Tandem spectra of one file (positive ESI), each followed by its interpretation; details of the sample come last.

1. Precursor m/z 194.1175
128.9393  70; 135.0433  318 C8H7O2+ loss of C3H9N; 152.9890  86; 164.9478  75; 194.1175  999 C11H16NO2+ (precursor)
The ion is C11H16NO2+. Retention 2.1 min.

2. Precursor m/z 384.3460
81.0714  118; 95.0856  139 C7H11+; 97.1029  129; 114.0902  131 C6H12NO+; 125.0957  155 C8H13O+; 313.2890  121 C23H37+ loss of H9NO3; 338.3418  999 C22H44NO+ loss of CH2O2; 339.3477  319; 382.2780  131; 382.7760  112
The ion is C23H46NO3+. Retention 7.8 min.

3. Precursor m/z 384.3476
95.0856  96 C7H11+; 114.0896  73; 211.2077  59; 212.2038  84; 267.2804  67; 282.2778  123 C18H36NO+ loss of C5H10O2; 321.3123  153; 334.1566  63; 338.3402  999 C22H44NO+ loss of CH2O2; 339.3468  188
The ion is C23H46NO3+. Retention 7.8 min.

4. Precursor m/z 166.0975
81.0450  31 C4H5N2+ loss of C4H7NO; 124.0867  402 C6H10N3+ loss of C2H2O; 125.9597  20; 126.0678  29; 142.9662  21; 148.0855  22; 149.0182  25; 166.0966  999 C8H12N3O+ (precursor)
C8H12N3O+; most likely C8H11N3O as [M+H]+. No structure assigned. Retention 8.7 min.
Chance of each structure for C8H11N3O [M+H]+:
  CC(=O)Nc1cc(C)cc(N)n1 (in silico) 0.06
  CC(=O)Nc1ccc(C)c(N)n1 (in silico) 0.04
  CC(=O)Nc1nc(N)ccc1C (in silico) 0.04
  none of these 0.86

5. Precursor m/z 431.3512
151.0750  78 C9H11O2+; 161.0591  45 C10H9O2+; 165.0546  84 C9H9O3+; 167.0697  341 C9H11O3+; 175.0741  74 C11H11O2+; 193.0860  50 C11H13O3+; 207.1017  103 C12H15O3+; 221.1165  56 C13H17O3+; 413.3392  53 C28H45O2+ loss of H2O; 431.3514  999 C28H47O3+ (precursor)
The ion is C28H47O3+. Likely class: Prenol lipids. Retention 9.2 min.

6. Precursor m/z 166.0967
83.0616  56; 84.0799  30; 85.0400  31; 107.0604  29; 124.0860  999 C6H10N3+ loss of C2H2O; 125.0672  68; 125.0852  76; 148.0861  55 C8H10N3+ loss of H2O; 149.0857  31; 166.0962  986 C8H12N3O+ (precursor)
C8H12N3O+; most likely C8H11N3O as [M+H]+. No structure assigned. Likely class: Organonitrogen compounds. Retention 10.4 min.
Chance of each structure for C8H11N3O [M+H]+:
  N-(4,6-dimethylpyrimidin-2-yl)acetamide, CC(=O)Nc1nc(C)cc(C)n1 0.05
  N-(2,5-dimethylpyrimidin-4-yl)acetamide, CC(=O)Nc1nc(C)ncc1C (in silico) 0.05
  none of these 0.90

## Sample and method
Acquired on: maXis
Study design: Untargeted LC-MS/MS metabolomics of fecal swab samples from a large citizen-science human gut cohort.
Run type: blank
Study: AmericanGut3K dataset
Keywords: Fecal
Repository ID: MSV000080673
